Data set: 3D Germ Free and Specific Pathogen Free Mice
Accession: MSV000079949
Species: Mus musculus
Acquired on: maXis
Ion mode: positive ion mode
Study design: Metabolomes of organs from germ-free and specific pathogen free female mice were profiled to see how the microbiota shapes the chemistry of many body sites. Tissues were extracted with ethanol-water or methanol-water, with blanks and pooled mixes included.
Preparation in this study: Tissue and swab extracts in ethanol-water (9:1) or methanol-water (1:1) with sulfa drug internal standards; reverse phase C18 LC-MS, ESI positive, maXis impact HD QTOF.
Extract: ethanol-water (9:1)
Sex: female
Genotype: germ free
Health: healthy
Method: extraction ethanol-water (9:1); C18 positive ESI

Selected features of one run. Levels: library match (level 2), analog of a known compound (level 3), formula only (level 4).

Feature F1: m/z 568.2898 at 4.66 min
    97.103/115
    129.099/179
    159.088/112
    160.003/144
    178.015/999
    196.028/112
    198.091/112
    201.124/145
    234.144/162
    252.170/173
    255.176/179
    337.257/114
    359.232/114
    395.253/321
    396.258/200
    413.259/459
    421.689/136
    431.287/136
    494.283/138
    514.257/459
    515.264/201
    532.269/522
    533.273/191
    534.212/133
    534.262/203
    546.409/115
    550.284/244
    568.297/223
C27H47NNaO8S+; most likely C27H47NO8S as [M+Na]+. No structure assigned. Class: Steroids and steroid derivatives.
Ranked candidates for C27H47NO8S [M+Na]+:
- CC(CCC(=O)NC(CO)CS(=O)(=O)O)C1CCC2C3C(O)CC4CC(O)CCC4(C)C3CC(O)C12C 44%
- CC(CCC(=O)NCC(O)CS(=O)(=O)O)C1CCC2C3C(O)CC4CC(O)CCC4(C)C3CC(O)C12C (in silico) 4%
- not listed 52%
Annotated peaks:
- 178.015 = C3H9NNaO4S+
- 196.028 = C5H10NO5S+
- 234.144 = C15H22S+•
- 494.283 = C25H43NaO8+•
- 550.284 = C27H45NNaO7S+ loss of H2O
- 568.297 = C27H47NNaO8S+ (precursor)

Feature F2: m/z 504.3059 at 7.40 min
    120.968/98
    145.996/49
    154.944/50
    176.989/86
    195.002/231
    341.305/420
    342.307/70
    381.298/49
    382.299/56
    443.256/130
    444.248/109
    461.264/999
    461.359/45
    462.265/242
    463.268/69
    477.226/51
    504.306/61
Level 3: C23H48NO7P | [M+Na]+ | LPE 18:0 or isomer. Branching and the place of the chain on the backbone are not determined. (lysophosphatidylethanolamine).
Annotated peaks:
- 120.968 = C2H2O4P+
- 195.002 = C3H9NaO6P+
- 341.305 = C21H41O3+
- 381.298 = C21H42NaO4+
- 461.264 = C21H43NaO7P+ loss of C2H5N
- 504.306 = C23H48NNaO7P+ (precursor)

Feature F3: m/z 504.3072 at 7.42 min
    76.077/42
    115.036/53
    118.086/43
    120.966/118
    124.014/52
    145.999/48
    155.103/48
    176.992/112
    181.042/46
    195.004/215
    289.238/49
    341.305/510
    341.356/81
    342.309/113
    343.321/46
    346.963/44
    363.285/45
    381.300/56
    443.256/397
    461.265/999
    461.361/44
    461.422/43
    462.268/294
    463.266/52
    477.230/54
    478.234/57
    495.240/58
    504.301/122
Tentative: LPE 18:0 (C23H48NO7P, [M+Na]+). Class: lysophosphatidylethanolamine.
Annotated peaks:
- 145.999 = C4H5NO3P+
- 176.992 = C3H7NaO5P+
- 341.305 = C21H41O3+
- 363.285 = C21H40NaO3+
- 443.256 = C21H41NaO6P+ loss of C2H7NO
- 461.265 = C21H43NaO7P+ loss of C2H5N
- 504.301 = C23H48NNaO7P+ (precursor)
